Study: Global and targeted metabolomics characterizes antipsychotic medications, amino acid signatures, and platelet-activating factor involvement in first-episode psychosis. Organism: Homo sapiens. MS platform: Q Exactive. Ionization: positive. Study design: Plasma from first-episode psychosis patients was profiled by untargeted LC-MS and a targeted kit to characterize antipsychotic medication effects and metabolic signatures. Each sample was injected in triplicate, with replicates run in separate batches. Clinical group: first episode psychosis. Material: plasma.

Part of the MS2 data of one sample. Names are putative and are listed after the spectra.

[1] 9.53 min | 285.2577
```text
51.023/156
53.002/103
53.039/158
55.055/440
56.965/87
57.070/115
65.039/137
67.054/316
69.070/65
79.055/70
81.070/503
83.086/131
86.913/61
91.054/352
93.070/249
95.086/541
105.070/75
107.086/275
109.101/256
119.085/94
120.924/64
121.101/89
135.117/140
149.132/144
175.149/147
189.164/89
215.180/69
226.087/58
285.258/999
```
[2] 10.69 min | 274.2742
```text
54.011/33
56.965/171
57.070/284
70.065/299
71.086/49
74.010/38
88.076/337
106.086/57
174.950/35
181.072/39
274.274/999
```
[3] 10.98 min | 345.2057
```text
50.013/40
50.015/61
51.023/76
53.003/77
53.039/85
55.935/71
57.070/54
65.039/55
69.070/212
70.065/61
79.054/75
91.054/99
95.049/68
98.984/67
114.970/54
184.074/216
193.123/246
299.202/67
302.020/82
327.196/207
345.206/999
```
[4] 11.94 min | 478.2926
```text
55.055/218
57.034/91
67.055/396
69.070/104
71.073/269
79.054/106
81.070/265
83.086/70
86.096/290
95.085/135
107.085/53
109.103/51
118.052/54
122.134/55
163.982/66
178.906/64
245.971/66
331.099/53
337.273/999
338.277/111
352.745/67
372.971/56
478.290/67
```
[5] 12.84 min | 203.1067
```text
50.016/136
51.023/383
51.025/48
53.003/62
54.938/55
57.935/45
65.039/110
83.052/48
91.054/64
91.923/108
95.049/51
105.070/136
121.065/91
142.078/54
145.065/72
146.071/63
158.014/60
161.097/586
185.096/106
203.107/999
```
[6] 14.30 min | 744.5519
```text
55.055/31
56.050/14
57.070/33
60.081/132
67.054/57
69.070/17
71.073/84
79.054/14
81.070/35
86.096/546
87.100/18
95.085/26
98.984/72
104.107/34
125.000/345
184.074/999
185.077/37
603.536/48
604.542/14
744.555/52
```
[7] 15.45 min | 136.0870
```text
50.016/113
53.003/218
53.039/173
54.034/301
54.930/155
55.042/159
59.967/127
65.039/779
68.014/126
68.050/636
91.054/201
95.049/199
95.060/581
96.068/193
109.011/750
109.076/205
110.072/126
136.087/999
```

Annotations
1 (285.2577): Ion formula C21H33+; adduct and structure open.
Annotated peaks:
  51.023 C4H3+
  53.039 C4H5+
  55.055 C4H7+
  57.070 C4H9+
  65.039 C5H5+
  67.054 C5H7+
  69.070 C5H9+
  79.055 C6H7+
  81.070 C6H9+
  83.086 C6H11+
  91.054 C7H7+
  93.070 C7H9+
  95.086 C7H11+
  105.070 C8H9+
  107.086 C8H11+
  109.101 C8H13+
  119.085 C9H11+
  121.101 C9H13+
  135.117 C10H15+
  149.132 C11H17+
  175.149 C13H19+
  189.164 C14H21+ (C7H12 lost)
  215.180 C16H23+ (C5H10 lost)
  285.258 precursor
2 (274.2742): Ion formula C16H36NO2+; adduct and structure open. Confidence 0.99.
Annotated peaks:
  57.070 C4H9+
  70.065 C4H8N+
  71.086 C5H11+
  88.076 C4H10NO+
  106.086 C4H12NO2+
  274.274 precursor
Structure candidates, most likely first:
  Lauryldiethanolamine, CCCCCCCCCCCCN(CCO)CCO as [M+H]+: 0.32
  2-[2-ethyldecyl(2-hydroxyethyl)amino]ethanol, CCCCCCCCC(CC)CN(CCO)CCO as [M+H]+: 0.05
  Palmitic acid, CCCCCCCCCCCCCCCC(=O)O as [M+NH4]+: 0.04
  other: 0.59
3 (345.2057): Formula only (level 4): C21H28O4, [M+H]+.
Annotated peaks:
  50.015 C4H2+•
  51.023 C4H3+
  53.003 C3HO+
  53.039 C4H5+
  57.070 C4H9+
  65.039 C5H5+
  69.070 C5H9+
  79.054 C6H7+
  91.054 C7H7+
  95.049 C6H7O+
  184.074 C9H12O4+•
  193.123 C12H17O2+
  299.202 C20H27O2+ (CH2O2 lost)
  327.196 C21H27O3+ (H2O lost)
  345.206 precursor
4 (478.2926): LPE 18:2, C23H44NO7P, [M+H]+; lysophosphatidylethanolamine by its class-specific fragments.
Annotated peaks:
  55.055 C4H7+
  57.034 C3H5O+
  67.055 C5H7+
  69.070 C5H9+
  79.054 C6H7+
  81.070 C6H9+
  83.086 C6H11+
  95.085 C7H11+
  107.085 C8H11+
  337.273 C21H37O3+
  478.290 precursor
5 (203.1067): Ion formula C13H15O2+; adduct and structure open.
Annotated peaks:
  50.016 C4H2+•
  51.023 C4H3+
  53.003 C3HO+
  65.039 C5H5+
  91.054 C7H7+
  95.049 C6H7O+
  105.070 C8H9+ (C5H6O2 lost)
  121.065 C8H9O+ (C5H6O lost)
  145.065 C10H9O+ (C3H6O lost)
  161.097 C11H13O+ (C2H2O lost)
  185.096 C13H13O+ (H2O lost)
  203.107 precursor
6 (744.5519): Ion formula C41H79NO8P+; adduct and structure open. Confidence 0.99.
Annotated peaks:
  60.081 C3H10N+
  67.054 C5H7+
  86.096 C5H12N+
  98.984 H4O4P+
  125.000 C2H6O4P+
  184.074 C5H15NO4P+
  603.536 C39H71O4+
  744.555 precursor
7 (136.0870): Ion formula C7H10N3+; adduct and structure open.
Annotated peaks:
  50.016 C4H2+•
  53.039 C4H5+ (C3H5N3 lost)
  54.034 C3H4N+ (C4H6N2 lost)
  65.039 C5H5+ (C2H5N3 lost)
  68.050 C4H6N+ (C3H4N2 lost)
  95.060 C5H7N2+ (C2H3N lost)
  109.076 C6H9N2+ (HCN lost)
  110.072 C5H8N3+ (C2H2 lost)
  136.087 precursor
